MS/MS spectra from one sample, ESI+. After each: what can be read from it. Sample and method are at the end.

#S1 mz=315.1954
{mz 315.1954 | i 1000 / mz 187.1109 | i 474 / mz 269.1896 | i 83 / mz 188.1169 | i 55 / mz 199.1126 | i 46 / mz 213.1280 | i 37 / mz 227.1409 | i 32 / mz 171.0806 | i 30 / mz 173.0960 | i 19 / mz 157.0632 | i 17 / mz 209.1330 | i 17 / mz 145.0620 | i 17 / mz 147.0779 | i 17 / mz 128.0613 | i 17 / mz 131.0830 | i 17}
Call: Putatively 1,4a-dimethyl-9-oxo-7-propan-2-yl-3,4,10,10a-tetrahydro-2H-phenanthrene-1-carboxylic acid (C20H26O3, [M+H]+): CC(C)c1ccc2c(c1)C(=O)CC1C(C)(C(=O)O)CCCC21C. RT = 4.5 min.
Annotated peaks: 315.1954: C20H27O3+ precursor; 269.1896: C19H25O+ loss of CH2O2; 213.1280: C15H17O+ loss of C5H10O2; 209.1330: C16H17+ loss of C4H10O3; 199.1126: C14H15O+ loss of C6H12O2; 187.1109: C13H15O+ loss of C7H12O2; 173.0960: C12H13O+ loss of C8H14O2; 171.0806: C12H11O+ loss of C8H16O2

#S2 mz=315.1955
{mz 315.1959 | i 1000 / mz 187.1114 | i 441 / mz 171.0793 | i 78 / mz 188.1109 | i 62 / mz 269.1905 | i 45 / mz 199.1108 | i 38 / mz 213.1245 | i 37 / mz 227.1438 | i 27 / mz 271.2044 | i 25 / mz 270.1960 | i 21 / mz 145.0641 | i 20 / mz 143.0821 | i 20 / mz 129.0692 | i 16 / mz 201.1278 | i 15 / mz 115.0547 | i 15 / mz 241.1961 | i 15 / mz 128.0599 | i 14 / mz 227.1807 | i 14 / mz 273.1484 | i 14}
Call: Formula C20H26O3, ion [M+H]+. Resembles 1,4a-dimethyl-9-oxo-7-propan-2-yl-3,4,10,10a-tetrahydro-2H-phenanthrene-1-carboxylic acid (CC(C)c1ccc2c(c1)C(=O)CC1C(C)(C(=O)O)CCCC21C) but not peak for peak; possibly an isomer. RT = 4.5 min.
Annotated peaks: 315.1959: C20H27O3+ precursor; 273.1484: C17H21O3+ loss of C3H6; 271.2044: C19H27O+ loss of CO2; 269.1905: C19H25O+ loss of CH2O2; 241.1961: C18H25+ loss of C2H2O3; 227.1807: C17H23+ loss of C3H4O3; 227.1438: C16H19O+ loss of C4H8O2; 201.1278: C14H17O+ loss of C6H10O2; 199.1108: C14H15O+ loss of C6H12O2; 187.1114: C13H15O+ loss of C7H12O2; 171.0793: C12H11O+ loss of C8H16O2; 145.0641: C10H9O+ loss of C10H18O2

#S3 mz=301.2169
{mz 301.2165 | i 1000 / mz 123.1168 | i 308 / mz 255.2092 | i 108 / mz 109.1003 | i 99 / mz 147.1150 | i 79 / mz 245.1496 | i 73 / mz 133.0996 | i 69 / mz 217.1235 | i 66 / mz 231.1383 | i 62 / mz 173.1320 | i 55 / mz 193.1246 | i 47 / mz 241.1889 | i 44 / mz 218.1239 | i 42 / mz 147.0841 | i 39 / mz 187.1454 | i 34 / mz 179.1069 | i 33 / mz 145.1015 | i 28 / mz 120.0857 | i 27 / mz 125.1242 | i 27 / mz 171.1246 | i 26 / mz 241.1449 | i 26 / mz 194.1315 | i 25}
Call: Ion formula C20H29O2+; adduct and structure open. RT = 4.7 min.
Annotated peaks: 301.2165: C20H29O2+ precursor; 255.2092: C19H27+ loss of CH2O2; 231.1383: C15H19O2+ loss of C5H10; 217.1235: C14H17O2+ loss of C6H12; 179.1069: C11H15O2+ loss of C9H14; 173.1320: C13H17+ loss of C7H12O2; 145.1015: C11H13+ loss of C9H16O2; 123.1168: C9H15+ loss of C11H14O2; 109.1003: C8H13+ loss of C12H16O2

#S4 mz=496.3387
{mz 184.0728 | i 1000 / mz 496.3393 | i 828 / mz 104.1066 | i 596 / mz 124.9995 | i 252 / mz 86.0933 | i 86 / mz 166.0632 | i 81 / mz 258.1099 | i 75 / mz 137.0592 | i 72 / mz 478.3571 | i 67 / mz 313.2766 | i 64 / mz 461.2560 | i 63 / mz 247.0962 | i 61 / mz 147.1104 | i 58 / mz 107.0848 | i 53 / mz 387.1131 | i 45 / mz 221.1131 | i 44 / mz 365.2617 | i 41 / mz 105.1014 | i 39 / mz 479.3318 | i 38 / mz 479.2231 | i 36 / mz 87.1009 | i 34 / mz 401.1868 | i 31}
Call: Fragments are those of a lysophosphatidylcholine. Mass fits LPC 16:0, C24H50NO7P, as [M+H]+. RT = 4.8 min.
Annotated peaks: 496.3393: C24H51NO7P+ precursor; 258.1099: C8H21NO6P+; 184.0728: C5H15NO4P+; 166.0632: C5H13NO3P+; 137.0592: C8H9O2+; 124.9995: C2H6O4P+; 107.0848: C8H11+; 104.1066: C5H14NO+

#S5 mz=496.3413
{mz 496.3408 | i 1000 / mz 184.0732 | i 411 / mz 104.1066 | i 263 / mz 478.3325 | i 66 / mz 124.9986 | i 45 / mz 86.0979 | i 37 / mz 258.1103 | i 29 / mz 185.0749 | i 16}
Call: Fragments are those of a lysophosphatidylcholine. Mass fits LPC 16:0, C24H50NO7P, as [M+H]+. RT = 4.8 min.
Annotated peaks: 496.3408: C24H51NO7P+ precursor; 258.1103: C8H21NO6P+; 184.0732: C5H15NO4P+; 124.9986: C2H6O4P+; 104.1066: C5H14NO+

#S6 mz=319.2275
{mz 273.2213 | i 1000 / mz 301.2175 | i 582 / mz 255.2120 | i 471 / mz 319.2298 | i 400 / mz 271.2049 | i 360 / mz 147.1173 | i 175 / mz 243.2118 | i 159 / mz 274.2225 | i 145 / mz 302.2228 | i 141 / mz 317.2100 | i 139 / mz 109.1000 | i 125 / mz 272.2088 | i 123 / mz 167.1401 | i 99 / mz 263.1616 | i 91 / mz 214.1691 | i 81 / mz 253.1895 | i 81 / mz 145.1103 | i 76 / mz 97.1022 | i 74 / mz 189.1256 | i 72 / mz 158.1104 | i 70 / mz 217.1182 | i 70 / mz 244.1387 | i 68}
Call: Ion formula C20H31O3+; adduct and structure open. RT = 5.0 min.
Annotated peaks: 319.2298: C20H31O3+ precursor; 301.2175: C20H29O2+ loss of H2O; 273.2213: C19H29O+ loss of CH2O2; 271.2049: C19H27O+ loss of CH4O2; 255.2120: C19H27+ loss of CH2O2 + H2O; 243.2118: C18H27+ loss of C2H4O3; 147.1173: C11H15+ loss of C9H16O3; 109.1000: C8H13+

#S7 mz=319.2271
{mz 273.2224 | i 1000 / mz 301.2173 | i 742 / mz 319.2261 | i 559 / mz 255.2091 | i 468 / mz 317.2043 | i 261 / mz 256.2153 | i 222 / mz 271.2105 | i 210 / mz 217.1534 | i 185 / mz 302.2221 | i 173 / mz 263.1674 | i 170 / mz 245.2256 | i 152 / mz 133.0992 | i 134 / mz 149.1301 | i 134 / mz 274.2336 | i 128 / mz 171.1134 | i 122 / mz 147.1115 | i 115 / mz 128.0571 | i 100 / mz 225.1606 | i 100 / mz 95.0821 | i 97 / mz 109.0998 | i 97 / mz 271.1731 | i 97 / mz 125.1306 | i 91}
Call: Ion formula C20H31O3+; adduct and structure open. RT = 5.0 min.
Annotated peaks: 319.2261: C20H31O3+ precursor; 301.2173: C20H29O2+ loss of H2O; 273.2224: C19H29O+ loss of CH2O2; 255.2091: C19H27+ loss of CH2O2 + H2O; 245.2256: C18H29+ loss of C2H2O3

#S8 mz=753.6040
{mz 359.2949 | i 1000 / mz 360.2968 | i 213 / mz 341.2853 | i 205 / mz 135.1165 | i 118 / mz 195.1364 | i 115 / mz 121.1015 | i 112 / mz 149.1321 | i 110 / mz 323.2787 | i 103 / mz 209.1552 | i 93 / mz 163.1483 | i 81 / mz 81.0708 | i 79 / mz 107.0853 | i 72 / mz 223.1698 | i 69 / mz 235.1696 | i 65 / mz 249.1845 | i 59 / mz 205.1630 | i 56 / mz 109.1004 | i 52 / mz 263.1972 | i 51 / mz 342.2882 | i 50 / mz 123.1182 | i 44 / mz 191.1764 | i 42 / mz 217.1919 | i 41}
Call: Ion formula C48H81O6+; adduct and structure open. RT = 5.2 min.
Annotated peaks: 359.2949: C24H39O2+; 341.2853: C24H37O+; 249.1845: C16H25O2+; 235.1696: C15H23O2+; 223.1698: C14H23O2+; 163.1483: C12H19+; 149.1321: C11H17+; 135.1165: C10H15+; 121.1015: C9H13+; 109.1004: C8H13+; 107.0853: C8H11+; 81.0708: C6H9+
